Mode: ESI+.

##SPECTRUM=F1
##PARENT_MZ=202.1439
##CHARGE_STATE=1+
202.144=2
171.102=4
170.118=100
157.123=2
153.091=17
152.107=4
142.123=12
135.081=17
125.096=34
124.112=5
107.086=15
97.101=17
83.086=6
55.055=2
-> The ion is C10H20NO3+. Class: Fatty Acyls. Confidence 1.00. RT 807 s.
Assigned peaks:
202.144 = precursor
170.118 = C9H16NO2+ loss of CH4O
153.091 = C9H13O2+ loss of CH7NO
152.107 = C9H14NO+ loss of CH6O2
142.123 = C8H16NO+ loss of C2H4O2
135.081 = C9H11O+ loss of CH9NO2
125.096 = C8H13O+ loss of C2H7NO2
124.112 = C8H14N+ loss of C2H6O3
107.086 = C8H11+ loss of C2H9NO3
97.101 = C7H13+ loss of C3H7NO3
83.086 = C6H11+ loss of C4H9NO3

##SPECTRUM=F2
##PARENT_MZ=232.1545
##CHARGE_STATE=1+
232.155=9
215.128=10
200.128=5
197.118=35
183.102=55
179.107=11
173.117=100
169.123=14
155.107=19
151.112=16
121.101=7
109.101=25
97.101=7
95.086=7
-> The ion is C11H22NO4+. Confidence 1.00. RT 808 s.
Assigned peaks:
232.155 = precursor
215.128 = C11H19O4+ loss of NH3
200.128 = C10H18NO3+ loss of CH4O
197.118 = C11H17O3+ loss of H2O + NH3
183.102 = C10H15O3+ loss of CH7NO
179.107 = C11H15O2+ loss of 2 H2O + NH3
173.117 = C9H17O3+ loss of C2H5NO
169.123 = C10H17O2+ loss of CH5NO2
155.107 = C9H15O2+ loss of C2H7NO2
151.112 = C10H15O+ loss of CH7NO3
109.101 = C8H13+ loss of C3H9NO4
97.101 = C7H13+ loss of C4H9NO4
95.086 = C7H11+ loss of C4H11NO4

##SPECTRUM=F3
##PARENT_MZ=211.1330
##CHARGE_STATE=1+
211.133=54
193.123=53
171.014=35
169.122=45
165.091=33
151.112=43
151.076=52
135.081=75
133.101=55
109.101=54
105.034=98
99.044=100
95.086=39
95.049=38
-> The ion is C12H19O3+. Confidence 1.00. RT 808 s.
Assigned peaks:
211.133 = precursor
193.123 = C12H17O2+ loss of H2O
169.122 = C10H17O2+ loss of C2H2O
165.091 = C10H13O2+ loss of C2H6O
151.112 = C10H15O+ loss of C2H4O2
151.076 = C9H11O2+ loss of C3H8O
135.081 = C9H11O+ loss of C3H8O2
133.101 = C10H13+ loss of C2H6O3
109.101 = C8H13+ loss of C4H6O3
105.034 = C7H5O+ loss of C5H14O2
99.044 = C5H7O2+ loss of C7H12O
95.086 = C7H11+ loss of C5H8O3
95.049 = C6H7O+ loss of C6H12O2

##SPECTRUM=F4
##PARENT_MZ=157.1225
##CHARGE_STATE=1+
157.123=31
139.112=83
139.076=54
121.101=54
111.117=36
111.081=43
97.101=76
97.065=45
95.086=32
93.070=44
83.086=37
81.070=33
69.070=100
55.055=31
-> Likely formula C9H16O2 ([M+H]+, ion C9H17O2+). Class: Lactones. Confidence 0.95. RT 809 s.
Ranked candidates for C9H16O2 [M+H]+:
Hept-trans-2-en-1-yl acetate, CCCCC=CCOC(C)=O, p=3%
hex-2-en-1-yl propanoate, CCCC=CCOC(=O)CC, p=3%
Delta-nonalactone, CCCCC1CCCC(=O)O1, p=3%
Allyl hexanoate, C=CCOC(=O)CCCCC, p=3%
something else, p=88%
Assigned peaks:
157.123 = precursor
139.112 = C9H15O+ loss of H2O
111.117 = C8H15+ loss of CH2O2
111.081 = C7H11O+ loss of C2H6O
97.101 = C7H13+ loss of C2H4O2
97.065 = C6H9O+ loss of C3H8O
95.086 = C7H11+ loss of C2H6O2
93.070 = C7H9+ loss of C2H8O2
83.086 = C6H11+ loss of C3H6O2
81.070 = C6H9+ loss of C3H8O2
69.070 = C5H9+ loss of C4H8O2
55.055 = C4H7+ loss of C5H10O2

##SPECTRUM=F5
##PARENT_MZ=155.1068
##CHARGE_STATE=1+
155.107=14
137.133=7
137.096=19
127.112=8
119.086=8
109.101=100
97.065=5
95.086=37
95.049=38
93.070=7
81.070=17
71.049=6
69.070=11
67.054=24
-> The ion is C9H15O2+. May be an in-source fragment. Confidence 1.00. RT 810 s.
Assigned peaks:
155.107 = precursor
137.096 = C9H13O+ loss of H2O
127.112 = C8H15O+ loss of CO
119.086 = C9H11+ loss of 2 H2O
109.101 = C8H13+ loss of CH2O2
97.065 = C6H9O+ loss of C3H6O
95.086 = C7H11+ loss of C2H4O2
95.049 = C6H7O+ loss of C3H8O
93.070 = C7H9+ loss of C2H6O2
81.070 = C6H9+ loss of C3H6O2
71.049 = C4H7O+ loss of C5H8O
69.070 = C5H9+ loss of C4H6O2
67.054 = C5H7+ loss of C4H8O2

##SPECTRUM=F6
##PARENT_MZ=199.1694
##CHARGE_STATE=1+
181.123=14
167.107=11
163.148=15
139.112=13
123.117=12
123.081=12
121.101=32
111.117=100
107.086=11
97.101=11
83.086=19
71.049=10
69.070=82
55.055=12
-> Likely formula C12H22O2 ([M+H]+, ion C12H23O2+). Confidence 0.85. RT 814 s.
Ranked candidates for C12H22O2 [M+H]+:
5-Dodecanolide, CCCCCCCC1CCCC(=O)O1, p=16%
[(Z)-oct-4-enyl] 2-methylpropanoate, CCCC=CCCCOC(=O)C(C)C, p=6%
something else, p=78%
Assigned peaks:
163.148 = C12H19+ loss of 2 H2O
139.112 = C9H15O+ loss of C3H8O
123.117 = C9H15+ loss of C3H8O2
111.117 = C8H15+ loss of C4H8O2
107.086 = C8H11+ loss of C4H12O2
97.101 = C7H13+ loss of C5H10O2
83.086 = C6H11+ loss of C6H12O2
71.049 = C4H7O+ loss of C8H16O
69.070 = C5H9+ loss of C7H14O2
55.055 = C4H7+ loss of C8H16O2

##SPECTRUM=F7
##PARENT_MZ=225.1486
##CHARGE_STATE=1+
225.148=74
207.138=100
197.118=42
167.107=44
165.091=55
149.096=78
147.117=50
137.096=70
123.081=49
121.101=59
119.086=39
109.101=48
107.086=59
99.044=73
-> Formula only (level 4): ion C13H21O3+; adduct uncertain. RT 815 s.
Assigned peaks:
225.148 = precursor
207.138 = C13H19O2+ loss of H2O
197.118 = C11H17O3+ loss of C2H4
167.107 = C10H15O2+ loss of C3H6O
165.091 = C10H13O2+ loss of C3H8O
149.096 = C10H13O+ loss of C3H8O2
147.117 = C11H15+ loss of C2H6O3
137.096 = C9H13O+ loss of C4H8O2
123.081 = C8H11O+ loss of C5H10O2
119.086 = C9H11+ loss of C4H10O3
109.101 = C8H13+ loss of C5H8O3
107.086 = C8H11+ loss of C5H10O3
99.044 = C5H7O2+ loss of C8H14O

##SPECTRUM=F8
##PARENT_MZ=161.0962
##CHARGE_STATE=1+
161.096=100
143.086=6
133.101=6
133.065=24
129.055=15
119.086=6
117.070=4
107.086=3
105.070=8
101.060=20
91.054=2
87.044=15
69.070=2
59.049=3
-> The ion is C11H13O+. Confidence 0.94. RT 817 s.
Assigned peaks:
161.096 = precursor
143.086 = C11H11+ loss of H2O
133.101 = C10H13+ loss of CO
133.065 = C9H9O+ loss of C2H4
119.086 = C9H11+ loss of C2H2O
117.070 = C9H9+ loss of C2H4O
107.086 = C8H11+ loss of C3H2O
105.070 = C8H9+ loss of C3H4O
91.054 = C7H7+ loss of C4H6O
69.070 = C5H9+ loss of C6H4O
59.049 = C3H7O+ loss of C8H6

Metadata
Source given for the study: environmental samples
This injection: material: algae extract; method: laboratory 24; extract: PPL solid-phase extraction
Study: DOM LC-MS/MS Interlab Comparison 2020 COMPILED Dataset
